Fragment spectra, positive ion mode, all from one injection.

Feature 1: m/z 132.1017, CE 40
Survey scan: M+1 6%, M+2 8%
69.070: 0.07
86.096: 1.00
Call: Ion C6H14NO2+, likely [M+H]+ of C6H13NO2; structure open. Likely class: Carboxylic acids and derivatives. Eluted at 338 s.
Possible structures for C6H13NO2 [M+H]+ (probability): Isoleucine, CCC(C)C(N)C(=O)O, p=0.22; Leucine, CC(C)CC(N)C(=O)O, p=0.12; Norleucine, CCCCC(N)C(=O)O, p=0.04; other, p=0.62

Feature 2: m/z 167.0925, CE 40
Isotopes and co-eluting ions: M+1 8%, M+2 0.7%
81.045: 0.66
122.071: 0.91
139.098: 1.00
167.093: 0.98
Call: Ion formula C7H11N4O+; adduct and structure open. Eluted at 345 s.

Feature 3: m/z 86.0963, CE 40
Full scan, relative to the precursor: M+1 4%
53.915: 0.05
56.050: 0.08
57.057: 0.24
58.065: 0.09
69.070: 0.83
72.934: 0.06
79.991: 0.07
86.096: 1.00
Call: Ion C5H12N+, likely [M+H]+ of C5H11N; structure open. Eluted at 345 s.

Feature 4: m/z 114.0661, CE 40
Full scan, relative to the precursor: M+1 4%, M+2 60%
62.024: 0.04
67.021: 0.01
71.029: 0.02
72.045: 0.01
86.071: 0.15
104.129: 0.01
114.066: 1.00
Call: Ion C4H8N3O+, likely [M+H]+ of C4H7N3O; structure open. Eluted at 348 s.
Possible structures for C4H7N3O [M+H]+ (probability): Creatinine, CN1CC(=O)NC1=N, p=0.30; Cc1[nH]c(N)nc1O (in silico), p=0.08; other, p=0.62

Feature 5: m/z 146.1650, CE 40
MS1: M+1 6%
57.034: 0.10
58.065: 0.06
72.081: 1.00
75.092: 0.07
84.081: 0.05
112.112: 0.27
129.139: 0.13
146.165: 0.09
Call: C7H19N3, seen as [M+H]+. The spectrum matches spermidine, NCCCCNCCCN (MSI level 2). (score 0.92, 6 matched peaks). Eluted at 349 s.

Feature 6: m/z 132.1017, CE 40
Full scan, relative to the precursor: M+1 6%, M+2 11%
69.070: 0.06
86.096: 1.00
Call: Ion C6H14NO2+, likely [M+H]+ of C6H13NO2; structure open. Eluted at 350 s.
Possible structures for C6H13NO2 [M+H]+ (probability): Isoleucine, CCC(C)C(N)C(=O)O, p=0.22; Leucine, CC(C)CC(N)C(=O)O, p=0.12; Norleucine, CCCCC(N)C(=O)O, p=0.04; other, p=0.62

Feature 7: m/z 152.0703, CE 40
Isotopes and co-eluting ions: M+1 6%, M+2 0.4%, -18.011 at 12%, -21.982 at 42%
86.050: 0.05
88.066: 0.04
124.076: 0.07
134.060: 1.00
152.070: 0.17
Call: Ion formula C8H10NO2+; adduct and structure open. Eluted at 356 s.
Possible structures for C8H11NO3 [M+H-H2O]+ (probability): pyridoxine, Cc1ncc(CO)c(CO)c1O, p=0.30; other, p=0.70

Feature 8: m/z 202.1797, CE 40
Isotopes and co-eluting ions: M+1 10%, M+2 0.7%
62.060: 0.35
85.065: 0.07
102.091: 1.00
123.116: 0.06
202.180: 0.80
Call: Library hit: 4-Hydroxy-1-(2-hydroxyethyl)-2,2,6,6-tetramethylpiperidine; C11H23NO2; [M+H]+; CC1(C)CC(O)CC(C)(C)N1CCO. Eluted at 357 s.

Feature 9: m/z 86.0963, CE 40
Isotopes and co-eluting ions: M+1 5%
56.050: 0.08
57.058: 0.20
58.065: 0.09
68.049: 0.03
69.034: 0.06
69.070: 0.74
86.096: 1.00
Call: Ion formula C5H12N+; adduct and structure open. Eluted at 359 s.

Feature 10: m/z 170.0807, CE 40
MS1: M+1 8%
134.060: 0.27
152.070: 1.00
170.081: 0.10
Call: Fragments: 152.070 C8H10NO2+, 134.060 C8H8NO+. pyridoxine, Cc1ncc(CO)c(CO)c1O; C8H11NO3, [M+H]+. No standard was run. Likely class: Pyridines and derivatives. Eluted at 361 s.
Possible structures for C8H11NO3 [M+H]+ (probability): pyridoxine, Cc1ncc(CO)c(CO)c1O, p=0.91; other, p=0.09

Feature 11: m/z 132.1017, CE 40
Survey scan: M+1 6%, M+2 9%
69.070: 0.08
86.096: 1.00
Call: Ion C6H14NO2+, likely [M+H]+ of C6H13NO2; structure open. Likely class: Carboxylic acids and derivatives. Eluted at 362 s.
Possible structures for C6H13NO2 [M+H]+ (probability): Isoleucine, CCC(C)C(N)C(=O)O, p=0.22; Leucine, CC(C)CC(N)C(=O)O, p=0.12; Norleucine, CCCCC(N)C(=O)O, p=0.04; other, p=0.62

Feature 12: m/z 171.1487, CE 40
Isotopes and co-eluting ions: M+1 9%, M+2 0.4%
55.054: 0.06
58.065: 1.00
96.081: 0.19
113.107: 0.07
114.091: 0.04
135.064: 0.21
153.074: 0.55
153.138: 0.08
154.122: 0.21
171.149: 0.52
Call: Ion formula C9H19N2O+; adduct and structure open. Eluted at 364 s.
Possible structures (probability): CC1(C)CC(=NO)CC(C)(C)N1 as [M+H]+, p=0.08; 6-amino-N-(3-hydroxypropyl)hexanamide, NCCCCCC(=O)NCCCO as [M+H-H2O]+, p=0.07; 6-amino-N-cyclopropylhexanamide, NCCCCCC(=O)NC1CC1 as [M+H]+, p=0.05; other, p=0.80

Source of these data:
Sample origin: Mus musculus
Instrument: Thermo Q Exactive Orbitrap
Strain: Rx-GFP knock-in EB5 embryonic stem cell line
Material: embryonic stem cell derived eye organoids
Genotype: wild type
Treatment: none (no isotopic labeling)
Extract: 80% methanol
Sample: chromatography: HILIC; XBridge BEH Amide (100 x 3.0mm, 3.5um)
Dataset: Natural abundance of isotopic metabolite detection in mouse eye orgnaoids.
